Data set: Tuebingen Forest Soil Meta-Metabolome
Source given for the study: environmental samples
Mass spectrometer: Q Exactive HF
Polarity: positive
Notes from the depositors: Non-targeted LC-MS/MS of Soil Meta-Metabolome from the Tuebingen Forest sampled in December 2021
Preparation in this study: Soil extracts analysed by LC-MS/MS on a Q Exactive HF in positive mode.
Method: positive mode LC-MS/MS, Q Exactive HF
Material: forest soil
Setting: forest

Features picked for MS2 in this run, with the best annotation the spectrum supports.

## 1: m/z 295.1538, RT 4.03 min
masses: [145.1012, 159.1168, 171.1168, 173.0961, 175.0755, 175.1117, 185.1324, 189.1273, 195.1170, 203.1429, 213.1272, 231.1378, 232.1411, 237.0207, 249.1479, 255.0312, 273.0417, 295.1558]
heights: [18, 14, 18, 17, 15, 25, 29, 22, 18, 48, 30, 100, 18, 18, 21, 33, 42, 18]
label: [null, null, "C13H15+ (loss of C3H8O5)", "C12H13O+ (loss of C4H10O4)", "C11H11O2+ (loss of C5H12O3)", "C12H15O+ (loss of C4H8O4)", "C14H17+ (loss of C2H6O5)", "C13H17O+ (loss of C3H6O4)", "C15H15+ (loss of CH8O5)", "C14H19O+ (loss of C2H4O4)", "C15H17O+ (loss of CH6O4)", "C15H19O2+ (loss of CH2O2 + H2O)", null, null, null, null, null, "C16H23O5+ precursor"]
Call: C16H23O5+; most likely C16H22O5 as [M+H]+. No structure assigned.

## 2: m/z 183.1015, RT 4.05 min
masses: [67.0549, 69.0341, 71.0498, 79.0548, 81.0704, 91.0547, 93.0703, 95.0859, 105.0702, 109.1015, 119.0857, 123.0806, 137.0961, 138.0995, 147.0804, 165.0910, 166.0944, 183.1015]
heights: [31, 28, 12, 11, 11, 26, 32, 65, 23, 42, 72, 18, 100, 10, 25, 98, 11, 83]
label: ["C5H7+ (loss of C5H8O3)", "C4H5O+ (loss of C6H10O2)", "C4H7O+ (loss of C6H8O2)", "C6H7+ (loss of C4H8O3)", "C6H9+ (loss of C4H6O3)", "C7H7+ (loss of C3H8O3)", "C7H9+ (loss of C3H6O3)", "C7H11+ (loss of C3H4O3)", "C8H9+ (loss of C2H6O3)", "C8H13+ (loss of C2H2O3)", "C9H11+ (loss of CH2O2 + H2O)", null, "C9H13O+ (loss of CH2O2)", null, null, "C10H13O2+ (loss of H2O)", null, "C10H15O3+ precursor"]
Call: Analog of Dihydroactinidiolide (CC1(C)CCCC2(C)OC(=O)C=C12); mass difference +1.9793, +O -CH2. (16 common, 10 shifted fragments) That gives C10H14O3 ([M+H]+). The formula is firmer than the structure.

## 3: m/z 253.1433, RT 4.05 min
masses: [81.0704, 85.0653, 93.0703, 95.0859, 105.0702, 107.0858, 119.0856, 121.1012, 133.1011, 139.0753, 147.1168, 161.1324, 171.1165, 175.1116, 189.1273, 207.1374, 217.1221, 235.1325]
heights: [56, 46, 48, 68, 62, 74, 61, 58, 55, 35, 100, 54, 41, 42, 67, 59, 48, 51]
label: ["C6H9+ (loss of C8H12O4)", "C5H9O+ (loss of C9H12O3)", "C7H9+ (loss of C7H12O4)", "C7H11+ (loss of C7H10O4)", "C8H9+ (loss of C6H12O4)", "C8H11+ (loss of C6H10O4)", "C9H11+ (loss of C5H10O4)", null, null, "C8H11O2+ (loss of C6H10O2)", "C11H15+ (loss of C3H6O4)", "C12H17+ (loss of C2H4O4)", "C13H15+ (loss of CH6O4)", "C12H15O+ (loss of C2H6O3)", "C13H17O+ (loss of CH2O2 + H2O)", "C13H19O2+ (loss of CH2O2)", "C14H17O2+ (loss of 2 H2O)", "C14H19O3+ (loss of H2O)"]
Call: Ion formula C14H21O4+; adduct and structure open.
Chance of each structure for C14H20O4 [M+H]+: CC1CCC2CC(=O)OC3OC4(C)CCC1C23O4: 0.07; CC1=COC2OC3(C)CCC4CCCC1C42OO3: 0.04; something else: 0.89

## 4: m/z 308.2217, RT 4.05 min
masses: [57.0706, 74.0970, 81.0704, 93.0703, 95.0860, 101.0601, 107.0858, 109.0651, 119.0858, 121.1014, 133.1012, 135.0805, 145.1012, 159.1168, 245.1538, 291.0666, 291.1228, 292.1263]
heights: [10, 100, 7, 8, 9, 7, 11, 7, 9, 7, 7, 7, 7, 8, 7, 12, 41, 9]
label: ["C4H9+", null, "C6H9+", "C7H9+", "C7H11+", "C5H9O2+", "C8H11+", "C7H9O+ (loss of C11H21NO2)", "C9H11+ (loss of C9H19NO3)", null, null, null, null, null, "C16H21O2+ (loss of C2H9NO)", null, null, null]
Call: Ion formula C18H30NO3+; adduct and structure open.

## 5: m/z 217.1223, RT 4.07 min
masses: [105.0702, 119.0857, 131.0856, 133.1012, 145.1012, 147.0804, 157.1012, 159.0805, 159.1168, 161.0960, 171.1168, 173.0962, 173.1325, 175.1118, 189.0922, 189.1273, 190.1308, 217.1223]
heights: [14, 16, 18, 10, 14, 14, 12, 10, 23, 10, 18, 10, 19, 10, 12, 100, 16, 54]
label: ["C8H9+ (loss of C6H8O2)", "C9H11+ (loss of C5H6O2)", null, null, null, null, "C12H13+ (loss of C2H4O2)", "C11H11O+ (loss of C3H6O)", null, "C11H13O+ (loss of C3H4O)", "C13H15+ (loss of CH2O2)", "C12H13O+ (loss of C2H4O)", "C13H17+ (loss of CO2)", "C12H15O+ (loss of C2H2O)", "C12H13O2+ (loss of C2H4)", "C13H17O+ (loss of CO)", null, "C14H17O2+ precursor"]
Call: Ion formula C14H17O2+; adduct and structure open. May be an in-source fragment of 3.

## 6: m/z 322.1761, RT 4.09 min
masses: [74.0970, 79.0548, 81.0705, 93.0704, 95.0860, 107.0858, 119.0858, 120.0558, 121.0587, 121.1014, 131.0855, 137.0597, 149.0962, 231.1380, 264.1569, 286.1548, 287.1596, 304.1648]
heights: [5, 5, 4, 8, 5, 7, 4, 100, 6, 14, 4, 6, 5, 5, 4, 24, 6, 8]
label: ["C4H12N+", "C6H7+", "C6H9+", "C7H9+", "C7H11+", "C8H11+", "C9H11+", "C6H6N3+", null, null, null, "C8H9O2+ (loss of C8H15N3O2)", null, "C15H19O2+ (loss of CH5N3O2)", null, "C16H20N3O2+ (loss of 2 H2O)", null, null]
Call: Best ion formula, uncertain: C16H24N3O4+.

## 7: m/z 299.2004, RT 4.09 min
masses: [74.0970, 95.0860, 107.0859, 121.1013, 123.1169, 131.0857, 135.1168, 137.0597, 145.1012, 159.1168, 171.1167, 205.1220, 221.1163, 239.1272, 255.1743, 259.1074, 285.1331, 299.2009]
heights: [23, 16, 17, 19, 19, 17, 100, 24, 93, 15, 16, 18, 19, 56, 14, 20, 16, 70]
label: [null, "C7H11+", "C8H11+ (loss of C12H16O2)", null, "C9H15+ (loss of C11H12O2)", null, "C10H15+ (loss of C10H12O2)", "C8H9O2+ (loss of C12H18)", null, null, "C13H15+ (loss of C7H12O2)", "C13H17O2+ (loss of C7H10)", null, null, "C18H23O+ (loss of C2H4O)", null, null, "C20H27O2+ precursor"]
Call: Ion formula C20H27O2+; adduct and structure open.
Chance of each structure: hydroxyretinoate, CC(C=CC1=C(C)C(O)CCC1(C)C)=CC=CC(C)=CC(=O)O as [M+H-H2O]+: 0.15; Spongia-13(16),14-dien-19-oic acid, CC1(C(=O)O)CCCC2(C)C1CCC1(C)c3cocc3CCC12 as [M+H-H2O]+: 0.05; CC(C#CC1=C(C)CCCC1(C)C)=CC=CC(C)=CC(=O)O as [M+H]+: 0.05; something else: 0.75

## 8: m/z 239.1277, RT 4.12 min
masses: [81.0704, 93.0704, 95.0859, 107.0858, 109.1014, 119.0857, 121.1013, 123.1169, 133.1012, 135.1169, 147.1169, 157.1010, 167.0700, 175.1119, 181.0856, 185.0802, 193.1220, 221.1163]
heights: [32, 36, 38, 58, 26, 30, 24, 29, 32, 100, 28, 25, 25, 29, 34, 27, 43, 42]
label: ["C6H9+ (loss of C7H10O4)", "C7H9+ (loss of C6H10O4)", "C7H11+ (loss of C6H8O4)", "C8H11+ (loss of C5H8O4)", "C8H13+ (loss of C5H6O4)", "C9H11+ (loss of C4H8O4)", null, "C9H15+ (loss of C4H4O4)", null, "C10H15+ (loss of C3H4O4)", "C11H15+ (loss of C2H4O4)", "C12H13+ (loss of CH6O4)", "C9H11O3+ (loss of C4H8O)", "C12H15O+ (loss of CH2O2 + H2O)", "C10H13O3+ (loss of C3H6O)", null, "C12H17O2+ (loss of CH2O2)", null]
Call: Ion formula C13H19O4+; adduct and structure open.
